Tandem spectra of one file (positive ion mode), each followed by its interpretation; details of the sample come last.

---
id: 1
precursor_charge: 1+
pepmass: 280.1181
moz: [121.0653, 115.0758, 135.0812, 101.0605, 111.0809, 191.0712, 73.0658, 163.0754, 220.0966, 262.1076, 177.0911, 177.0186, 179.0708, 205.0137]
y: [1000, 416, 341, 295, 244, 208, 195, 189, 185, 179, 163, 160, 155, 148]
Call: Ion formula probably C14H18NO5+. Another ion of the same compound would help confirm this. Retention time: 5.0 min.
Fragment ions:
73.0658 C4H9O+
101.0605 C5H9O2+
111.0809 C7H11O+
115.0758 C6H11O2+
163.0754 C10H11O2+
177.0186 C9H5O4+
177.0911 C11H13O2+
179.0708 C10H11O3+
191.0712 C11H11O3+
220.0966 C12H14NO3+
262.1076 C14H16NO4+

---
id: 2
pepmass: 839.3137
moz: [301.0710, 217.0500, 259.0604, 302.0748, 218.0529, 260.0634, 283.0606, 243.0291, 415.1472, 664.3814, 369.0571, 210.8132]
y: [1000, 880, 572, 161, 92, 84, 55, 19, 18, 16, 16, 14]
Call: No annotation. Retention time: 5.0 min.

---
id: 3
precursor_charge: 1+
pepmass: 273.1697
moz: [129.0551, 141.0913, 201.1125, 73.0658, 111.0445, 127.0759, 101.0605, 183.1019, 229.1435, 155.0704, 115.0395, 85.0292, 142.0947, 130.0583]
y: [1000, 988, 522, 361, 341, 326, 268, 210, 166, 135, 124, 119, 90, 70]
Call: Formula C14H24O5 ([M+H]+), rings plus double bonds: 3. No structure assigned. Retention time: 5.0 min.
Fragment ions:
73.0658 C4H9O+
85.0292 C4H5O2+
101.0605 C5H9O2+
111.0445 C6H7O2+
115.0395 C5H7O3+
127.0759 C7H11O2+
129.0551 C6H9O3+
141.0913 C8H13O2+
155.0704 C8H11O3+
183.1019 C10H15O3+
201.1125 C10H17O4+
229.1435 C12H21O4+

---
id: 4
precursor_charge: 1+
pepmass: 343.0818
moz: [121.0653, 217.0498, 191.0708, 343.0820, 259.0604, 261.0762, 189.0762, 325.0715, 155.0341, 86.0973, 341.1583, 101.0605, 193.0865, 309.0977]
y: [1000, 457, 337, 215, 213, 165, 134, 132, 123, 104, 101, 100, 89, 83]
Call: Ion C18H15O7+; neutral C18H14O7, RDBE 12; structure open. Retention time: 5.0 min.
Fragment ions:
155.0341 C7H7O4+
191.0708 C11H11O3+
217.0498 C12H9O4+
259.0604 C14H11O5+
261.0762 C14H13O5+
325.0715 C18H13O6+
343.0820 C18H15O7+ (precursor)

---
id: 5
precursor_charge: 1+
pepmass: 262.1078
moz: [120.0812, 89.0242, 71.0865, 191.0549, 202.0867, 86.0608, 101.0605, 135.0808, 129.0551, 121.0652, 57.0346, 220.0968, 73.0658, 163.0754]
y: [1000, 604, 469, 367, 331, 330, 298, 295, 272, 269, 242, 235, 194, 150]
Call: Ion formula probably C14H16NO4+. Retention time: 5.0 min.
Fragment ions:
57.0346 C3H5O+
71.0865 C5H11+
73.0658 C4H9O+
86.0608 C4H8NO+
89.0242 C3H5O3+
101.0605 C5H9O2+
120.0812 C8H10N+
129.0551 C6H9O3+
163.0754 C10H11O2+
202.0867 C12H12NO2+
220.0968 C12H14NO3+

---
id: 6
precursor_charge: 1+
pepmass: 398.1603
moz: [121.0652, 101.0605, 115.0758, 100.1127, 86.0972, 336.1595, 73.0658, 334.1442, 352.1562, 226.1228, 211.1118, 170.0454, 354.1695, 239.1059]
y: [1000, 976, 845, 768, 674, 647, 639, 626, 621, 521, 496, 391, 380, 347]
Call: Ion formula probably C22H24NO6+. Retention time: 5.1 min.
Fragment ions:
73.0658 C4H9O+
86.0972 C5H12N+
100.1127 C6H14N+
101.0605 C5H9O2+
115.0758 C6H11O2+
170.0454 C7H8NO4+
211.1118 C15H15O+
226.1228 C15H16NO+
334.1442 C21H20NO3+
336.1595 C21H22NO3+
352.1562 C21H22NO4+
354.1695 C21H24NO4+

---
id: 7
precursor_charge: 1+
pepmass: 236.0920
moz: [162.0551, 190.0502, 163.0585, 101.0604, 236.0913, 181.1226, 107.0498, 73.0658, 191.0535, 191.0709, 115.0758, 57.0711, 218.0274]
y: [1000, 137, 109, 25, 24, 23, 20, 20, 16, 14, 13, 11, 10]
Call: Ion C12H14NO4+, likely [M+H]+ of C12H13NO4; structure open. Retention time: 5.1 min.
Possible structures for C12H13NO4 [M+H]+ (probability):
CCOC(=O)CC1C(=O)Nc2ccc(O)cc21 (in silico), p=11%
not listed, p=89%
Fragment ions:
162.0551 C9H8NO2+
190.0502 C10H8NO3+
236.0913 C12H14NO4+ (precursor)

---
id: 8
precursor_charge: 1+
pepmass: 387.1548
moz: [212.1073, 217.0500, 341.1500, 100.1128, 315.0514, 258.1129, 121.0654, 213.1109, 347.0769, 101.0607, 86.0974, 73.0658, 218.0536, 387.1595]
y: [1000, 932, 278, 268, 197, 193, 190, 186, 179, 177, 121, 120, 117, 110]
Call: Ion formula probably C20H23N2O6+. Retention time: 5.1 min.
Fragment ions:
73.0658 C4H9O+
86.0974 C5H12N+
100.1128 C6H14N+
101.0607 C5H9O2+
212.1073 C14H14NO+
217.0500 C12H9O4+
258.1129 C15H16NO3+
341.1500 C19H21N2O4+
387.1595 C20H23N2O6+ (precursor)

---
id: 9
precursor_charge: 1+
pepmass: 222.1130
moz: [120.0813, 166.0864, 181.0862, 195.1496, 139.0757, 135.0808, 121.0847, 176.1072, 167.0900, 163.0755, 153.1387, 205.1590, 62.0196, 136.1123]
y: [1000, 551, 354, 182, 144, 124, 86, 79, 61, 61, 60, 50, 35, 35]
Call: Composition C12H16NO3+; not identified further. Retention time: 5.1 min.
Fragment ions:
120.0813 C8H10N+
139.0757 C8H11O2+
163.0755 C10H11O2+
166.0864 C9H12NO2+
176.1072 C11H14NO+
181.0862 C10H13O3+

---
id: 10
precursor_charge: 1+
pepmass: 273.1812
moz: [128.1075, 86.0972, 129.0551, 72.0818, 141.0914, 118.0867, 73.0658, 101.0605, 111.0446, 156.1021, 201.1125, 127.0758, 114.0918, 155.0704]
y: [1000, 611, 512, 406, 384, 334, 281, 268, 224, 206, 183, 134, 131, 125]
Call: Ion C13H25N2O4+, likely [M+H]+ of C13H24N2O4; structure open. Retention time: 5.2 min.
Fragment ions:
72.0818 C4H10N+
73.0658 C4H9O+
86.0972 C5H12N+
101.0605 C5H9O2+
111.0446 C6H7O2+
114.0918 C6H12NO+
118.0867 C5H12NO2+
127.0758 C7H11O2+
128.1075 C7H14NO+
129.0551 C6H9O3+
141.0914 C8H13O2+
155.0704 C8H11O3+
156.1021 C8H14NO2+
201.1125 C10H17O4+

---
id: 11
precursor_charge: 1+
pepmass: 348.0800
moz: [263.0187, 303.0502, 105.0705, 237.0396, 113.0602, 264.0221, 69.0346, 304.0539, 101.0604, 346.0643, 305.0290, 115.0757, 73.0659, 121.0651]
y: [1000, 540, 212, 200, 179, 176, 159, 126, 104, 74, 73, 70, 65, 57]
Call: The ion is best explained as C16H15FN3O3S+. Retention time: 5.2 min.
Fragment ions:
69.0346 C4H5O+
73.0659 C4H9O+
101.0604 C5H9O2+
113.0602 C6H9O2+
115.0757 C6H11O2+
237.0396 C12H10FO2S+
263.0187 C13H8FO3S+

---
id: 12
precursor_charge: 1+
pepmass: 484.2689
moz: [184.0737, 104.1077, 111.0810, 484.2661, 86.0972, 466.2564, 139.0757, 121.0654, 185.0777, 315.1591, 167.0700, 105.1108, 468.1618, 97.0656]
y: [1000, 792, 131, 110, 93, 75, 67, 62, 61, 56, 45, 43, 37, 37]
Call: Ion C21H43NO9P+, likely [M+H]+ of C21H42NO9P; structure open. Retention time: 5.3 min.
Fragment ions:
86.0972 C5H12N+
104.1077 C5H14NO+
111.0810 C7H11O+
139.0757 C8H11O2+
167.0700 C9H11O3+
184.0737 C5H15NO4P+
315.1591 C12H28O7P+
466.2564 C21H41NO8P+
484.2661 C21H43NO9P+ (precursor)

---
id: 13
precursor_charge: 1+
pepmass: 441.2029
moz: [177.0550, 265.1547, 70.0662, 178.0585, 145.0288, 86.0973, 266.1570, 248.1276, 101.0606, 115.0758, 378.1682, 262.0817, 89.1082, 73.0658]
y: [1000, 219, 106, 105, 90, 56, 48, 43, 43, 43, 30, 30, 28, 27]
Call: Tentative: Diferuloyl putrescine (C24H28N2O6, [M+H]+), COc1cc(C=CC(=O)NCCCCNC(=O)C=Cc2ccc(O)c(OC)c2)ccc1O, or a close isomer. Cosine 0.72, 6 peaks. Retention time: 5.3 min.
Fragment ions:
145.0288 C9H5O2+
177.0550 C10H9O3+
248.1276 C14H18NO3+
265.1547 C14H21N2O3+

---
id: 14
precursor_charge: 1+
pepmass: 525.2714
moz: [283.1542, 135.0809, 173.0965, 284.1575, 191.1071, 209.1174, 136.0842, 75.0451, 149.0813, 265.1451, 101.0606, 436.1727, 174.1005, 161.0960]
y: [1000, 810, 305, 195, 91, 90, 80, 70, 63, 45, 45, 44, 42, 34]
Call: Ion C27H41O10+, likely [M+H]+ of C27H40O10; structure open. Retention time: 5.4 min.
Possible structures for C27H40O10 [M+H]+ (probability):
CC(C)(c1ccc(OCC(O)COCC(O)CO)cc1)c1ccc(OCC(O)COCC(O)CO)cc1 (in silico), p=22%
not listed, p=78%
Fragment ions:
75.0451 C3H7O2+
101.0606 C5H9O2+
149.0813 C6H13O4+
173.0965 C12H13O+
191.1071 C12H15O2+
209.1174 C12H17O3+
265.1451 C15H21O4+
283.1542 C15H23O5+

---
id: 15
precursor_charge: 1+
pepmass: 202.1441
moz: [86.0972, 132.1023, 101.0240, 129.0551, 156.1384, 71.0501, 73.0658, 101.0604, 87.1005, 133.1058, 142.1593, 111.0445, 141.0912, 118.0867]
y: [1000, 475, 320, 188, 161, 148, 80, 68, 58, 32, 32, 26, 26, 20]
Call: Ion C10H20NO3+, likely [M+H]+ of C10H19NO3; structure open. Class: Carboxylic acids and derivatives. Retention time: 5.4 min.
Fragment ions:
71.0501 C4H7O+
73.0658 C4H9O+
86.0972 C5H12N+
101.0240 C4H5O3+
101.0604 C5H9O2+
129.0551 C6H9O3+
132.1023 C6H14NO2+
156.1384 C9H18NO+

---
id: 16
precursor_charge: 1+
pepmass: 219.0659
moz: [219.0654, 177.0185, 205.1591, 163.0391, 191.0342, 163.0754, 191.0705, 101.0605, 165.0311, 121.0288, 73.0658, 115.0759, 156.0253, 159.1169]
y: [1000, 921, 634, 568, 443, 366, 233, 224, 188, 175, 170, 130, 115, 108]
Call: Composition C12H11O4+; not identified further. Retention time: 5.4 min.
Fragment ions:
121.0288 C7H5O2+
163.0391 C9H7O3+
163.0754 C10H11O2+
177.0185 C9H5O4+
191.0342 C10H7O4+
191.0705 C11H11O3+
219.0654 C12H11O4+ (precursor)

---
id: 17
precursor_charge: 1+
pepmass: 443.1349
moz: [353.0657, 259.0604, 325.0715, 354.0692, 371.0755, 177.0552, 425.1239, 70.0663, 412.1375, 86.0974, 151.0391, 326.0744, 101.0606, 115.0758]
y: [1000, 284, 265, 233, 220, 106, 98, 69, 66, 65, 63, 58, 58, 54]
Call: Level 4: C17H15FN10O4 | [M+H]+. Retention time: 5.4 min.
Fragment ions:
70.0663 C4H8N+
101.0606 C5H9O2+
115.0758 C6H11O2+
151.0391 C8H7O3+
353.0657 C13H6FN10O2+
371.0755 C13H8FN10O3+
425.1239 C17H14FN10O3+

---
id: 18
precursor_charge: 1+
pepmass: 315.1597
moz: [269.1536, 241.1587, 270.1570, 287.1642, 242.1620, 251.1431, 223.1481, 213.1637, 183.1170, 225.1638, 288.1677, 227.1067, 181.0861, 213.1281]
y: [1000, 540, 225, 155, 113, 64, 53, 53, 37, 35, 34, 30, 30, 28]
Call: Composition C19H23O4+; not identified further. Retention time: 5.5 min.
Fragment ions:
213.1637 C16H21+
223.1481 C17H19+
241.1587 C17H21O+
251.1431 C18H19O+
269.1536 C18H21O2+
287.1642 C18H23O3+

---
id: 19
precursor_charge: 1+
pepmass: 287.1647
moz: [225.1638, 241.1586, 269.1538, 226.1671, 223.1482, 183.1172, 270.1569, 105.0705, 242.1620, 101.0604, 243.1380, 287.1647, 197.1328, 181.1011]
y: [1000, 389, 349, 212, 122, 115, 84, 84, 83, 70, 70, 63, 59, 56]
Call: Composition C18H23O3+; not identified further. Retention time: 5.5 min.
Fragment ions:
101.0604 C5H9O2+
105.0705 C8H9+
181.1011 C14H13+
183.1172 C14H15+
197.1328 C15H17+
223.1482 C17H19+
225.1638 C17H21+
241.1586 C17H21O+
243.1380 C16H19O2+
269.1538 C18H21O2+
287.1647 C18H23O3+ (precursor)

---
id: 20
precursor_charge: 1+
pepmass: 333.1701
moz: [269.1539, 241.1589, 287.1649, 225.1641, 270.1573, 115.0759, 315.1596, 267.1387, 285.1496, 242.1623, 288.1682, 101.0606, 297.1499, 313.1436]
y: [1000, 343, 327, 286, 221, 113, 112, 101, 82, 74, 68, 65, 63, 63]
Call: Composition C19H25O5+; not identified further. Retention time: 5.5 min.
Fragment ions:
101.0606 C5H9O2+
115.0759 C6H11O2+
225.1641 C17H21+
241.1589 C17H21O+
267.1387 C18H19O2+
269.1539 C18H21O2+
285.1496 C18H21O3+
287.1649 C18H23O3+
297.1499 C19H21O3+
315.1596 C19H23O4+

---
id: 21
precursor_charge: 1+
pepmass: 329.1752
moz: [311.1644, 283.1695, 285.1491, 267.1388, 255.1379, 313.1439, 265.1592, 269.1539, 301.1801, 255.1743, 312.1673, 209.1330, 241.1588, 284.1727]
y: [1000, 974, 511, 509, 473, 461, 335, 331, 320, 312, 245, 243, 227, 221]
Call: Formula only (level 4): ion C20H25O4+; adduct uncertain. Retention time: 5.5 min.
Fragment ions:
209.1330 C16H17+
241.1588 C17H21O+
255.1379 C17H19O2+
255.1743 C18H23O+
265.1592 C19H21O+
267.1388 C18H19O2+
269.1539 C18H21O2+
283.1695 C19H23O2+
285.1491 C18H21O3+
301.1801 C19H25O3+
311.1644 C20H23O3+
313.1439 C19H21O4+

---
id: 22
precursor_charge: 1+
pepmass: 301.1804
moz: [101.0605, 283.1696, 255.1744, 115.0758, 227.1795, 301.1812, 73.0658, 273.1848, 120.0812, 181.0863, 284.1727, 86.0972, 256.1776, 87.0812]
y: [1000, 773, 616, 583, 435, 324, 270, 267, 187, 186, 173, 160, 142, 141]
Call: Precursor ion composition C19H25O3+; no structure assigned. Co-elutes with scan 21, which gives this ion as a fragment: possibly formed in the source. Retention time: 5.5 min.
Fragment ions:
73.0658 C4H9O+
87.0812 C5H11O+
101.0605 C5H9O2+
115.0758 C6H11O2+
181.0863 C10H13O3+
227.1795 C17H23+
255.1744 C18H23O+
273.1848 C18H25O2+
283.1696 C19H23O2+
301.1812 C19H25O3+ (precursor)

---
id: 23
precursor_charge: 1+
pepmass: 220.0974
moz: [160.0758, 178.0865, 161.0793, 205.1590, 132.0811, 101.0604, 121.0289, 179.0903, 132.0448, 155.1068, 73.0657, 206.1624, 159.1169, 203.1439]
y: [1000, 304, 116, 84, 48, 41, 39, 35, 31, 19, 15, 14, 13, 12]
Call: Composition C12H14NO3+; not identified further. Retention time: 5.6 min.
Fragment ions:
101.0604 C5H9O2+
132.0811 C9H10N+
160.0758 C10H10NO+
178.0865 C10H12NO2+

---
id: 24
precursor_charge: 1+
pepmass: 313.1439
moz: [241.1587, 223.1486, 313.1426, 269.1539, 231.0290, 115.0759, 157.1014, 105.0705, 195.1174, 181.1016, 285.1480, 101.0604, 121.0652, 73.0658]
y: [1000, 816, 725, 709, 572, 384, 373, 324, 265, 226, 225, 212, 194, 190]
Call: The ion is best explained as C19H21O4+. Retention time: 5.7 min.
Fragment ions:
73.0658 C4H9O+
101.0604 C5H9O2+
105.0705 C8H9+
115.0759 C6H11O2+
157.1014 C12H13+
181.1016 C14H13+
195.1174 C15H15+
223.1486 C17H19+
241.1587 C17H21O+
269.1539 C18H21O2+
285.1480 C18H21O3+
313.1426 C19H21O4+ (precursor)

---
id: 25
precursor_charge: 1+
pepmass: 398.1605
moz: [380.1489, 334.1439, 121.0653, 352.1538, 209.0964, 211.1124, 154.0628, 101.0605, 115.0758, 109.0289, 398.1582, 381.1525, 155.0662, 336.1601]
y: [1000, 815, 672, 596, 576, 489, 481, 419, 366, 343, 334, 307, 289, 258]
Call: Composition C22H24NO6+; not identified further. Retention time: 5.8 min.
Fragment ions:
101.0605 C5H9O2+
109.0289 C6H5O2+
115.0758 C6H11O2+
154.0628 C8H10O3+•
209.0964 C15H13O+
211.1124 C15H15O+
334.1439 C21H20NO3+
336.1601 C21H22NO3+
352.1538 C21H22NO4+
380.1489 C22H22NO5+
398.1582 C22H24NO6+ (precursor)

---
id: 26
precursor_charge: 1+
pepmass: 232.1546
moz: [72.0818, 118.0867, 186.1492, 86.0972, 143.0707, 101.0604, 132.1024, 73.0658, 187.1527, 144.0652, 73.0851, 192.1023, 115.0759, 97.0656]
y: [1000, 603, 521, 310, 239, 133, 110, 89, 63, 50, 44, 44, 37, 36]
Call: Composition C11H22NO4+; not identified further. Class: Carboxylic acids and derivatives. Retention time: 5.9 min.
Fragment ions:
72.0818 C4H10N+
73.0658 C4H9O+
86.0972 C5H12N+
101.0604 C5H9O2+
118.0867 C5H12NO2+
132.1024 C6H14NO2+
143.0707 C7H11O3+
144.0652 C6H10NO3+
186.1492 C10H20NO2+

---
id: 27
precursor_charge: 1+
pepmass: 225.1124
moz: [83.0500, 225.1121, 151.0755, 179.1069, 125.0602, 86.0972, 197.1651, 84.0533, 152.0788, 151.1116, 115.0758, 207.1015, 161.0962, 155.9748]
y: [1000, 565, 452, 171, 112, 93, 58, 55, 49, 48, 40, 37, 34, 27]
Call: Ion C12H17O4+, likely [M+H]+ of C12H16O4; structure open. Retention time: 5.9 min.
Fragment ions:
83.0500 C5H7O+
125.0602 C7H9O2+
151.0755 C9H11O2+
151.1116 C10H15O+
179.1069 C11H15O2+
225.1121 C12H17O4+ (precursor)

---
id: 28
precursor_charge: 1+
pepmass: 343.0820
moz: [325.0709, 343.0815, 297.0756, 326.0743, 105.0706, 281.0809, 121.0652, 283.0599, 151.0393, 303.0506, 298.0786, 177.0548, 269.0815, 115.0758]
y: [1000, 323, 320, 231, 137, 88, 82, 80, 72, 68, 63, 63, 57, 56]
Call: Best formula C18H14O7 as [M+H]+; not identified further. Retention time: 5.9 min.
Fragment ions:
105.0706 C8H9+
151.0393 C8H7O3+
177.0548 C10H9O3+
269.0815 C16H13O4+
281.0809 C17H13O4+
283.0599 C16H11O5+
297.0756 C17H13O5+
303.0506 C15H11O7+
325.0709 C18H13O6+
343.0815 C18H15O7+ (precursor)

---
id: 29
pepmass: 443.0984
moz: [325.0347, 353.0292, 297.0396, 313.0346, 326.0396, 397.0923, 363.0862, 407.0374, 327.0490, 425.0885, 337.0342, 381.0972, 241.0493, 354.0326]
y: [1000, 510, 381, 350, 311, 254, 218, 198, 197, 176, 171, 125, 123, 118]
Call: No annotation. Retention time: 6.0 min.

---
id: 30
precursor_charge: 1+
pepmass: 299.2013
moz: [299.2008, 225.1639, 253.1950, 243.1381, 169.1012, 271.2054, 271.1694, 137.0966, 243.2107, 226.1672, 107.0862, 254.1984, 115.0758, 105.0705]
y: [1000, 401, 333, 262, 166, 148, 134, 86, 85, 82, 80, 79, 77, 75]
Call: Composition C20H27O2+; not identified further. Another ion of the same compound would help confirm this. Retention time: 6.0 min.
Fragment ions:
105.0705 C8H9+
107.0862 C8H11+
115.0758 C6H11O2+
137.0966 C9H13O+
169.1012 C13H13+
225.1639 C17H21+
243.1381 C16H19O2+
243.2107 C18H27+
253.1950 C19H25+
271.1694 C18H23O2+
271.2054 C19H27O+
299.2008 C20H27O2+ (precursor)

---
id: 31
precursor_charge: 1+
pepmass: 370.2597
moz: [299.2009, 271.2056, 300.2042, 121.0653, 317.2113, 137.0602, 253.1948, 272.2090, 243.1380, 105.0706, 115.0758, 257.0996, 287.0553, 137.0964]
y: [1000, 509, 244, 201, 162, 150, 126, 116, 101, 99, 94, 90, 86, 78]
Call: Ion C20H36NO5+, likely [M+NH4]+ of C20H32O5; structure open. Retention time: 6.0 min.
Fragment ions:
105.0706 C8H9+
115.0758 C6H11O2+
137.0602 C8H9O2+
137.0964 C9H13O+
253.1948 C19H25+
271.2056 C19H27O+
299.2009 C20H27O2+
317.2113 C20H29O3+

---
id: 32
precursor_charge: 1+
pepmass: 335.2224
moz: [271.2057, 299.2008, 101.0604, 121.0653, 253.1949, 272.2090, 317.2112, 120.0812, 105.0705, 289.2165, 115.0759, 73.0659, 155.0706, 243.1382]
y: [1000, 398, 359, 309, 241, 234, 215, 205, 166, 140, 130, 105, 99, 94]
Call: Formula only (level 4): C20H30O4, [M+H]+. Retention time: 6.1 min.
Fragment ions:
73.0659 C4H9O+
101.0604 C5H9O2+
105.0705 C8H9+
115.0759 C6H11O2+
155.0706 C8H11O3+
253.1949 C19H25+
271.2057 C19H27O+
289.2165 C19H29O2+
299.2008 C20H27O2+
317.2112 C20H29O3+

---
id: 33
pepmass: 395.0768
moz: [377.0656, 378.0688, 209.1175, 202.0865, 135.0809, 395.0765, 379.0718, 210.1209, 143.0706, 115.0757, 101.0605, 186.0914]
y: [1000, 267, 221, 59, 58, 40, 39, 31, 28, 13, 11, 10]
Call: No confident match or formula. Retention time: 6.1 min.

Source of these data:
Sample origin: Fusarium fujikuroi
Instrument: Q Exactive
Study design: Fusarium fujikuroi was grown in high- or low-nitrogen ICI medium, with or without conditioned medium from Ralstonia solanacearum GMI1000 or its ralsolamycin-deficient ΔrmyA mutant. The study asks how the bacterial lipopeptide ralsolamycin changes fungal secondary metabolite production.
Sample metadata: treatment: conditioned medium of R. solanacearum GMI1000 (ralsolamycin producer); material: culture extract; medium: low-nitrogen ICI medium (6 mM NH4NO3)
Study: Fusarium
